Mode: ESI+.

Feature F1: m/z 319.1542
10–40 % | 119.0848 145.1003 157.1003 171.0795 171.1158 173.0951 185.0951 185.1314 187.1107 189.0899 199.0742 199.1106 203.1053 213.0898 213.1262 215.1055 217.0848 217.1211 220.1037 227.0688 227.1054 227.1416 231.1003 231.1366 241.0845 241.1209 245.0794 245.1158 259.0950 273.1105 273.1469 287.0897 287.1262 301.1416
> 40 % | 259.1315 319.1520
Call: Ion formula C18H23O5+; adduct and structure open. Estimated probability 0.99. Eluted at 424 s.
Peaks:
- 319.1520 = C18H23O5+ precursor
- 287.1262 = C17H19O4+
- 259.1315 = C16H19O3+
- 259.0950 = C15H15O4+
- 245.1158 = C15H17O3+
- 245.0794 = C14H13O4+
- 241.1209 = C16H17O2+
- 241.0845 = C15H13O3+
- 231.1366 = C15H19O2+
- 231.1003 = C14H15O3+
- 227.1416 = C16H19O+
- 227.1054 = C15H15O2+
- 217.1211 = C14H17O2+
- 217.0848 = C13H13O3+
- 215.1055 = C14H15O2+
- 213.1262 = C15H17O+
- 213.0898 = C14H13O2+
- 203.1053 = C13H15O2+
- 199.1106 = C14H15O+
- 199.0742 = C13H11O2+
- 189.0899 = C12H13O2+
- 187.1107 = C13H15O+
- 185.1314 = C14H17+
- 185.0951 = C13H13O+
- 173.0951 = C12H13O+
- 171.1158 = C13H15+
- 171.0795 = C12H11O+
- 157.1003 = C12H13+
- 145.1003 = C11H13+
- 119.0848 = C9H11+

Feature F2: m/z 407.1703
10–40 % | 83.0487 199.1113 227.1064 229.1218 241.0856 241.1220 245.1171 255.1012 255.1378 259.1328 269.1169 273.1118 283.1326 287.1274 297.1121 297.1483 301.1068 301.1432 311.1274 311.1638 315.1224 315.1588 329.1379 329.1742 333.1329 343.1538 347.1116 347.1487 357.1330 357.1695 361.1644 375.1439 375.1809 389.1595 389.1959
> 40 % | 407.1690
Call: C21H27O8+; most likely C21H26O8 as [M+H]+. No structure assigned. Estimated probability 0.84. Eluted at 424 s.
Peaks:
- 407.1690 = C21H27O8+ precursor
- 389.1595 = C21H25O7+
- 375.1439 = C20H23O7+
- 361.1644 = C20H25O6+
- 357.1330 = C20H21O6+
- 347.1487 = C19H23O6+
- 347.1116 = C18H19O7+
- 343.1538 = C20H23O5+
- 333.1329 = C18H21O6+
- 329.1742 = C20H25O4+
- 329.1379 = C19H21O5+
- 315.1588 = C19H23O4+
- 315.1224 = C18H19O5+
- 311.1638 = C20H23O3+
- 311.1274 = C19H19O4+
- 301.1432 = C18H21O4+
- 301.1068 = C17H17O5+
- 297.1483 = C19H21O3+
- 297.1121 = C18H17O4+
- 287.1274 = C17H19O4+
- 283.1326 = C18H19O3+
- 273.1118 = C16H17O4+
- 269.1169 = C17H17O3+
- 259.1328 = C16H19O3+
- 255.1378 = C17H19O2+
- 255.1012 = C16H15O3+
- 245.1171 = C15H17O3+
- 241.1220 = C16H17O2+
- 241.0856 = C15H13O3+
- 229.1218 = C15H17O2+
- 227.1064 = C15H15O2+
- 199.1113 = C14H15O+
- 83.0487 = C5H7O+

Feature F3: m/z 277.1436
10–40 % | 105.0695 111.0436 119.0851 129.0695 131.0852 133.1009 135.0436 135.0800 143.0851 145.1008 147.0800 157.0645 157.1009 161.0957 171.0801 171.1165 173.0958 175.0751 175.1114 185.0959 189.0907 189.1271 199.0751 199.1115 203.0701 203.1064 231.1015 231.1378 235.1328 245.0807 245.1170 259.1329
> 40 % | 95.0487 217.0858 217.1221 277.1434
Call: Ion formula C16H21O4+; adduct and structure open. Estimated probability 1.00. Eluted at 425 s.
Peaks:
- 277.1434 = C16H21O4+ precursor
- 259.1329 = C16H19O3+
- 245.1170 = C15H17O3+
- 235.1328 = C14H19O3+
- 231.1378 = C15H19O2+
- 231.1015 = C14H15O3+
- 217.1221 = C14H17O2+
- 217.0858 = C13H13O3+
- 203.1064 = C13H15O2+
- 203.0701 = C12H11O3+
- 199.1115 = C14H15O+
- 199.0751 = C13H11O2+
- 189.1271 = C13H17O+
- 189.0907 = C12H13O2+
- 185.0959 = C13H13O+
- 175.1114 = C12H15O+
- 175.0751 = C11H11O2+
- 173.0958 = C12H13O+
- 171.1165 = C13H15+
- 171.0801 = C12H11O+
- 161.0957 = C11H13O+
- 157.1009 = C12H13+
- 157.0645 = C11H9O+
- 147.0800 = C10H11O+
- 145.1008 = C11H13+
- 143.0851 = C11H11+
- 135.0800 = C9H11O+
- 135.0436 = C8H7O2+
- 133.1009 = C10H13+
- 131.0852 = C10H11+
- 129.0695 = C10H9+
- 119.0851 = C9H11+
- 111.0436 = C6H7O2+
- 105.0695 = C8H9+
- 95.0487 = C6H7O+

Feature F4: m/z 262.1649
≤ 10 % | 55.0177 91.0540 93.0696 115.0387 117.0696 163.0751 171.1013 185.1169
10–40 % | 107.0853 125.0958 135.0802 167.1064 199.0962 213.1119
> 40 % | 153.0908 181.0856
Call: Ion formula C12H24NO5+; adduct and structure open. Estimated probability 1.00. Eluted at 426 s.
Peaks:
- 213.1119 = C11H17O4+
- 199.0962 = C10H15O4+
- 181.0856 = C10H13O3+
- 167.1064 = C10H15O2+
- 153.0908 = C9H13O2+
- 135.0802 = C9H11O+
- 125.0958 = C8H13O+
- 107.0853 = C8H11+
- 93.0696 = C7H9+
- 55.0177 = C3H3O+

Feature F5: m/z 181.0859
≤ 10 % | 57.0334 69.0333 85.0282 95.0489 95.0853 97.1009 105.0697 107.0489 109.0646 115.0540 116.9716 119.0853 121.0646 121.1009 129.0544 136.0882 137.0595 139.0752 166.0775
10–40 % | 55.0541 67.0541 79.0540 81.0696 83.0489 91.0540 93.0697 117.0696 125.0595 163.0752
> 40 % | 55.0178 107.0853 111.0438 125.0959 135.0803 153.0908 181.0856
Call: Ion formula C10H13O3+; adduct and structure open. Estimated probability 1.00. May be an in-source fragment of F4. Eluted at 426 s.
Peaks:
- 181.0856 = C10H13O3+ precursor
- 163.0752 = C10H11O2+
- 153.0908 = C9H13O2+
- 139.0752 = C8H11O2+
- 137.0595 = C8H9O2+
- 135.0803 = C9H11O+
- 129.0544 = C6H9O3+
- 125.0959 = C8H13O+
- 125.0595 = C7H9O2+
- 121.0646 = C8H9O+
- 119.0853 = C9H11+
- 117.0696 = C9H9+
- 115.0540 = C9H7+
- 111.0438 = C6H7O2+
- 109.0646 = C7H9O+
- 107.0853 = C8H11+
- 107.0489 = C7H7O+
- 105.0697 = C8H9+
- 97.1009 = C7H13+
- 95.0853 = C7H11+
- 95.0489 = C6H7O+
- 93.0697 = C7H9+
- 91.0540 = C7H7+
- 85.0282 = C4H5O2+
- 83.0489 = C5H7O+
- 81.0696 = C6H9+
- 79.0540 = C6H7+
- 69.0333 = C4H5O+
- 67.0541 = C5H7+
- 57.0334 = C3H5O+
- 55.0541 = C4H7+
- 55.0178 = C3H3O+

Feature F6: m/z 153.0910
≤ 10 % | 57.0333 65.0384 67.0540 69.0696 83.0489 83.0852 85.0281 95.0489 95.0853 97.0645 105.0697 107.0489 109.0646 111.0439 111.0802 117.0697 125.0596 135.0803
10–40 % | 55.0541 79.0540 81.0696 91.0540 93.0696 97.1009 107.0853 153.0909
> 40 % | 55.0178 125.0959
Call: Ion formula C9H13O2+; adduct and structure open. Estimated probability 1.00. Eluted at 427 s.
Peaks:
- 153.0909 = C9H13O2+ precursor
- 135.0803 = C9H11O+
- 125.0959 = C8H13O+
- 111.0439 = C6H7O2+
- 109.0646 = C7H9O+
- 107.0853 = C8H11+
- 97.1009 = C7H13+
- 93.0696 = C7H9+
- 91.0540 = C7H7+
- 85.0281 = C4H5O2+
- 83.0489 = C5H7O+
- 81.0696 = C6H9+
- 79.0540 = C6H7+
- 69.0696 = C5H9+
- 67.0540 = C5H7+
- 55.0541 = C4H7+
- 55.0178 = C3H3O+

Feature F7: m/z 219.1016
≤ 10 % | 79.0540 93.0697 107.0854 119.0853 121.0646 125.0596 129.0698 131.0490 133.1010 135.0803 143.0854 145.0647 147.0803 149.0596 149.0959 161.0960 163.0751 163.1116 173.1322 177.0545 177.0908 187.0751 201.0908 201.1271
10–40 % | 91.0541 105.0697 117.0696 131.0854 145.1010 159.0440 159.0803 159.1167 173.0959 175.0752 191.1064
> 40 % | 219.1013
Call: Ion formula C13H15O3+; adduct and structure open. Estimated probability 1.00. Eluted at 427 s.
Peaks:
- 219.1013 = C13H15O3+ precursor
- 201.0908 = C13H13O2+
- 191.1064 = C12H15O2+
- 187.0751 = C12H11O2+
- 177.0908 = C11H13O2+
- 177.0545 = C10H9O3+
- 175.0752 = C11H11O2+
- 173.0959 = C12H13O+
- 163.1116 = C11H15O+
- 163.0751 = C10H11O2+
- 161.0960 = C11H13O+
- 159.0803 = C11H11O+
- 159.0440 = C10H7O2+
- 149.0959 = C10H13O+
- 149.0596 = C9H9O2+
- 147.0803 = C10H11O+
- 145.1010 = C11H13+
- 145.0647 = C10H9O+
- 143.0854 = C11H11+
- 135.0803 = C9H11O+
- 133.1010 = C10H13+
- 131.0854 = C10H11+
- 131.0490 = C9H7O+
- 129.0698 = C10H9+
- 125.0596 = C7H9O2+
- 121.0646 = C8H9O+
- 119.0853 = C9H11+
- 117.0696 = C9H9+
- 107.0854 = C8H11+
- 105.0697 = C8H9+
- 93.0697 = C7H9+
- 91.0541 = C7H7+
- 79.0540 = C6H7+

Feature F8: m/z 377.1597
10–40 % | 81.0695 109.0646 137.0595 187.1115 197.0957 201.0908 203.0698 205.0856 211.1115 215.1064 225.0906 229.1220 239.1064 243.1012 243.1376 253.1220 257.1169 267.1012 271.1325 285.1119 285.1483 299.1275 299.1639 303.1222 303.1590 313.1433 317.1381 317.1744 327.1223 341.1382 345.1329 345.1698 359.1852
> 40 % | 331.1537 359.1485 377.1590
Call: Ion formula C20H25O7+; adduct and structure open. Estimated probability 0.99. Eluted at 428 s.
Peaks:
- 377.1590 = C20H25O7+ precursor
- 359.1485 = C20H23O6+
- 345.1329 = C19H21O6+
- 341.1382 = C20H21O5+
- 331.1537 = C19H23O5+
- 327.1223 = C19H19O5+
- 317.1381 = C18H21O5+
- 313.1433 = C19H21O4+
- 303.1590 = C18H23O4+
- 303.1222 = C17H19O5+
- 299.1639 = C19H23O3+
- 299.1275 = C18H19O4+
- 285.1483 = C18H21O3+
- 285.1119 = C17H17O4+
- 271.1325 = C17H19O3+
- 267.1012 = C17H15O3+
- 257.1169 = C16H17O3+
- 253.1220 = C17H17O2+
- 243.1376 = C16H19O2+
- 243.1012 = C15H15O3+
- 239.1064 = C16H15O2+
- 229.1220 = C15H17O2+
- 225.0906 = C15H13O2+
- 215.1064 = C14H15O2+
- 211.1115 = C15H15O+
- 205.0856 = C12H13O3+
- 203.0698 = C12H11O3+
- 201.0908 = C13H13O2+
- 197.0957 = C14H13O+
- 187.1115 = C13H15O+
- 137.0595 = C8H9O2+
- 109.0646 = C7H9O+
- 81.0695 = C6H9+

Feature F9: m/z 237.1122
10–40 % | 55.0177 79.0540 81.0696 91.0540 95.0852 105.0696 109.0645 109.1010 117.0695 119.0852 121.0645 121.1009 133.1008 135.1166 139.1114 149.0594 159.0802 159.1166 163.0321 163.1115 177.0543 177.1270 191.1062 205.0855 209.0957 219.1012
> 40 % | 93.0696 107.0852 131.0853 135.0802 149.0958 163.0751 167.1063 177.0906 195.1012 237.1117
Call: Ion formula C13H17O4+; adduct and structure open. Estimated probability 1.00. Eluted at 428 s.
Peaks:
- 237.1117 = C13H17O4+ precursor
- 219.1012 = C13H15O3+
- 205.0855 = C12H13O3+
- 195.1012 = C11H15O3+
- 191.1062 = C12H15O2+
- 177.0906 = C11H13O2+
- 177.0543 = C10H9O3+
- 167.1063 = C10H15O2+
- 163.1115 = C11H15O+
- 163.0751 = C10H11O2+
- 159.1166 = C12H15+
- 159.0802 = C11H11O+
- 149.0958 = C10H13O+
- 149.0594 = C9H9O2+
- 139.1114 = C9H15O+
- 135.1166 = C10H15+
- 135.0802 = C9H11O+
- 133.1008 = C10H13+
- 131.0853 = C10H11+
- 121.1009 = C9H13+
- 121.0645 = C8H9O+
- 119.0852 = C9H11+
- 117.0695 = C9H9+
- 109.1010 = C8H13+
- 109.0645 = C7H9O+
- 107.0852 = C8H11+
- 105.0696 = C8H9+
- 95.0852 = C7H11+
- 93.0696 = C7H9+
- 91.0540 = C7H7+
- 81.0696 = C6H9+
- 79.0540 = C6H7+
- 55.0177 = C3H3O+

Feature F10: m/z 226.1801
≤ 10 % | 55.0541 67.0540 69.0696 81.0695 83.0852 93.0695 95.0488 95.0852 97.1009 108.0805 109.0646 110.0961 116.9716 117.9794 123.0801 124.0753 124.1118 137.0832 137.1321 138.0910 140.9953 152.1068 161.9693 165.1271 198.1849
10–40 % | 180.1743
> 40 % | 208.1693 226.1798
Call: C13H24NO2+; most likely C13H23NO2 as [M+H]+. No structure assigned. Estimated probability 0.84. Eluted at 428 s.
Peaks:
- 226.1798 = C13H24NO2+ precursor
- 208.1693 = C13H22NO+
- 198.1849 = C12H24NO+
- 180.1743 = C12H22N+
- 138.0910 = C8H12NO+
- 137.1321 = C10H17+
- 110.0961 = C7H12N+
- 95.0852 = C7H11+
- 83.0852 = C6H11+
- 81.0695 = C6H9+
- 69.0696 = C5H9+
- 55.0541 = C4H7+

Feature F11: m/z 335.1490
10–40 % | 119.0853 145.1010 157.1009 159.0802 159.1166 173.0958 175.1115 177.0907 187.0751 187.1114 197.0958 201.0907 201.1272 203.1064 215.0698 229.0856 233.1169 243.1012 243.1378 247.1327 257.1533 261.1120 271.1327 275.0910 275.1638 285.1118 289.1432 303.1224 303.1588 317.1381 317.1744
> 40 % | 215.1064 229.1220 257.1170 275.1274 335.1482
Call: Ion formula C18H23O6+; adduct and structure open. Estimated probability 0.99. Eluted at 428 s.
Peaks:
- 335.1482 = C18H23O6+ precursor
- 317.1381 = C18H21O5+
- 303.1224 = C17H19O5+
- 289.1432 = C17H21O4+
- 285.1118 = C17H17O4+
- 275.1274 = C16H19O4+
- 275.0910 = C15H15O5+
- 271.1327 = C17H19O3+
- 261.1120 = C15H17O4+
- 257.1533 = C17H21O2+
- 257.1170 = C16H17O3+
- 247.1327 = C15H19O3+
- 243.1378 = C16H19O2+
- 243.1012 = C15H15O3+
- 233.1169 = C14H17O3+
- 229.1220 = C15H17O2+
- 229.0856 = C14H13O3+
- 215.1064 = C14H15O2+
- 215.0698 = C13H11O3+
- 203.1064 = C13H15O2+
- 201.1272 = C14H17O+
- 201.0907 = C13H13O2+
- 197.0958 = C14H13O+
- 187.1114 = C13H15O+
- 187.0751 = C12H11O2+
- 177.0907 = C11H13O2+
- 175.1115 = C12H15O+
- 173.0958 = C12H13O+
- 159.1166 = C12H15+
- 159.0802 = C11H11O+
- 157.1009 = C12H13+
- 145.1010 = C11H13+
- 119.0853 = C9H11+

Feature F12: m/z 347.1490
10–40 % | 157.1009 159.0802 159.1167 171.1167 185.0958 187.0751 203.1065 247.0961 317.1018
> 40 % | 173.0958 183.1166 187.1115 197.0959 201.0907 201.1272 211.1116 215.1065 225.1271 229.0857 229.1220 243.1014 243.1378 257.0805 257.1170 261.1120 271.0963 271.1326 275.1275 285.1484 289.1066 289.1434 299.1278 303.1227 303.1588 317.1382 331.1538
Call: Ion formula C19H23O6+; adduct and structure open. Estimated probability 0.99. Eluted at 429 s.
Peaks:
- 317.1382 = C18H21O5+
- 317.1018 = C17H17O6+
- 303.1588 = C18H23O4+
- 303.1227 = C17H19O5+
- 299.1278 = C18H19O4+
- 289.1434 = C17H21O4+
- 289.1066 = C16H17O5+
- 285.1484 = C18H21O3+
- 275.1275 = C16H19O4+
- 271.1326 = C17H19O3+
- 271.0963 = C16H15O4+
- 261.1120 = C15H17O4+
- 257.1170 = C16H17O3+
- 257.0805 = C15H13O4+
- 247.0961 = C14H15O4+
- 243.1378 = C16H19O2+
- 243.1014 = C15H15O3+
- 229.1220 = C15H17O2+
- 229.0857 = C14H13O3+
- 225.1271 = C16H17O+
- 215.1065 = C14H15O2+
- 211.1116 = C15H15O+
- 203.1065 = C13H15O2+
- 201.1272 = C14H17O+
- 201.0907 = C13H13O2+
- 197.0959 = C14H13O+
- 187.1115 = C13H15O+
- 187.0751 = C12H11O2+
- 185.0958 = C13H13O+
- 183.1166 = C14H15+
- 173.0958 = C12H13O+
- 171.1167 = C13H15+
- 159.1167 = C12H15+
- 159.0802 = C11H11O+
- 157.1009 = C12H13+

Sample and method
Mass spectrometer: Orbitrap Fusion Lumos
Preparation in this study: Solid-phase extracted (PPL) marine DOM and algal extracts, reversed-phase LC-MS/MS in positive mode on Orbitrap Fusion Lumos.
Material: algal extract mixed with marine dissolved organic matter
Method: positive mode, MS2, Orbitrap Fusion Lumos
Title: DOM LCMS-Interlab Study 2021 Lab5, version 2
